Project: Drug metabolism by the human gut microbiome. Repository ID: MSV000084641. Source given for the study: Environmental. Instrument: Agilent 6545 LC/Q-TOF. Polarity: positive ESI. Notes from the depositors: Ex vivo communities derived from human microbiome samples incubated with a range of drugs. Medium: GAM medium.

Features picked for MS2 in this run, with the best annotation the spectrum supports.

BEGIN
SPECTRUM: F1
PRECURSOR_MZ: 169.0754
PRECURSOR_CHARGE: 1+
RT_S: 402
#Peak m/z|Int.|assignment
114.046|31|
115.054|1000|C9H7+
116.050|62|C8H6N+
140.048|62|C10H6N+
141.056|68|
142.064|57|C10H8N+
169.075|146|C11H9N2+ precursor
END
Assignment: [M+H]+ of Norharman (C11H8N2); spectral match. c1ccc2c(c1)[nH]c1cnccc12. Class: Organoheterocyclic compounds > Indoles and derivatives.

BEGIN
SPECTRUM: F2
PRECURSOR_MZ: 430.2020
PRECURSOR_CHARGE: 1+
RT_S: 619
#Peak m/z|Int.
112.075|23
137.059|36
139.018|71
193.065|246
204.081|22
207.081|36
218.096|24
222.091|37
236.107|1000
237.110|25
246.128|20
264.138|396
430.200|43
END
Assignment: Likely formula C24H28FNO5 ([M+H]+, ion C24H29FNO5+). Likely class: Organooxygen compounds.
Chance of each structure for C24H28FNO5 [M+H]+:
  0.18 COc1cc(C(C)=O)ccc1OCCCN1CCC(C(=O)c2ccc(F)cc2O)CC1 (in silico)
  0.82 none of these

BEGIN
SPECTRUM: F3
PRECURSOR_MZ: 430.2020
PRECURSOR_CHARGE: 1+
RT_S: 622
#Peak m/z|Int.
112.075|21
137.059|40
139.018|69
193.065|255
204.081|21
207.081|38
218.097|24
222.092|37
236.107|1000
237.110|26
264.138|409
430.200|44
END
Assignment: Likely formula C24H28FNO5 ([M+H]+, ion C24H29FNO5+). Likely class: Organooxygen compounds.
Chance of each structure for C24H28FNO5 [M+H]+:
  0.18 COc1cc(C(C)=O)ccc1OCCCN1CCC(C(=O)c2ccc(F)cc2O)CC1 (in silico)
  0.82 none of these

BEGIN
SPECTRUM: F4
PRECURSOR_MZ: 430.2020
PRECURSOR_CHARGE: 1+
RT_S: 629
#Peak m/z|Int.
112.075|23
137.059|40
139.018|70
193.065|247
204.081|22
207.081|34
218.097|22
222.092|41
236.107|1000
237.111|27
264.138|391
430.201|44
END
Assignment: Likely formula C24H28FNO5 ([M+H]+, ion C24H29FNO5+).
Chance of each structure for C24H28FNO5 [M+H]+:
  0.18 COc1cc(C(C)=O)ccc1OCCCN1CCC(C(=O)c2ccc(F)cc2O)CC1 (in silico)
  0.82 none of these

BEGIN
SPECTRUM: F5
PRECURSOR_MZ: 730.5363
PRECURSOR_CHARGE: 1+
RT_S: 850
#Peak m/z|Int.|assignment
107.084|80|C8H11+
109.100|245|C8H13+
111.116|110|C8H15+
113.095|46|C7H13O+
121.100|193|C9H13+
123.115|77|C9H15+
135.116|195|C10H15+
137.131|52|C10H17+
149.131|126|C11H17+
151.147|61|C11H19+
163.146|53|C12H19+
233.224|61|C17H29+
251.236|57|C17H31O+
265.252|154|C18H33O+
294.278|100|C19H36NO+
325.271|79|C20H37O3+
589.516|1000|C38H69O4+
590.521|51|
END
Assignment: phosphatidylethanolamine; PE 35:2; C40H76NO8P; [M+H]+.

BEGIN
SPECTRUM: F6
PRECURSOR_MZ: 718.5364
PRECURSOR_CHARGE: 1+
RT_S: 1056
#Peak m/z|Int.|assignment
109.100|300|C8H13+
111.116|97|C8H15+
121.100|96|C9H13+
123.115|117|C9H15+
135.115|93|C10H15+
137.132|58|C10H17+
149.131|44|C11H17+
151.148|54|C11H19+
165.163|42|C12H21+
239.235|145|C16H31O+
247.241|57|C18H31+
265.251|146|C18H33O+
282.277|46|C18H36NO+
308.294|95|C20H38NO+
313.272|69|C19H37O3+
339.289|76|C21H39O3+
577.516|1000|C37H69O4+
578.522|83|
END
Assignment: PE 34:1, C39H76NO8P, [M+H]+; phosphatidylethanolamine by its class-specific fragments.

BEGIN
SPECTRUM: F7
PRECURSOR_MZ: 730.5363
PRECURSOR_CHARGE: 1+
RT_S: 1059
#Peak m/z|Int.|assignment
107.084|64|C8H11+
109.100|263|C8H13+
111.116|106|C8H15+
121.100|174|C9H13+
123.116|94|C9H15+
135.116|174|C10H15+
137.131|56|C10H17+
149.131|106|C11H17+
151.146|58|C11H19+
163.147|67|C12H19+
233.225|72|C17H29+
251.235|61|C17H31O+
265.251|157|C18H33O+
294.278|91|C19H36NO+
325.272|61|C20H37O3+
339.287|71|C21H39O3+
589.516|1000|C38H69O4+
590.518|65|
END
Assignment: Lipid: PE 35:2 (C40H76NO8P, [M+H]+).

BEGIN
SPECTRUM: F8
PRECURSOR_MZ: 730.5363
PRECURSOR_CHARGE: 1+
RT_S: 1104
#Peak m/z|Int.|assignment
107.084|75|C8H11+
109.100|233|C8H13+
111.116|92|C8H15+
113.096|42|C7H13O+
121.100|187|C9H13+
123.116|89|C9H15+
135.115|199|C10H15+
137.131|55|C10H17+
149.131|92|C11H17+
151.147|55|C11H19+
163.146|62|
233.225|52|C17H29+
265.251|162|C18H33O+
294.278|88|C19H36NO+
325.272|49|C20H37O3+
339.287|66|C21H39O3+
589.516|1000|C38H69O4+
590.520|48|
END
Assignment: [M+H]+ of PE 35:2, C40H76NO8P (rule-based lipid annotation).

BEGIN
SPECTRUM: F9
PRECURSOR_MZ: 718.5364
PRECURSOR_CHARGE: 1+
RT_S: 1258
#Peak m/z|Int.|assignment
107.085|48|C8H11+
109.100|252|C8H13+
111.116|95|C8H15+
113.097|81|C7H13O+
121.101|103|C9H13+
123.116|143|C9H15+
135.115|102|
137.132|76|C10H17+
151.147|70|C11H19+
239.235|120|C16H31O+
247.241|42|C18H31+
265.251|163|C18H33O+
282.278|54|C18H36NO+
308.293|102|C20H38NO+
313.273|80|C19H37O3+
339.288|76|C21H39O3+
577.517|1000|C37H69O4+
578.517|88|
END
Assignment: Level 3: PE 34:1 | C39H76NO8P | [M+H]+.
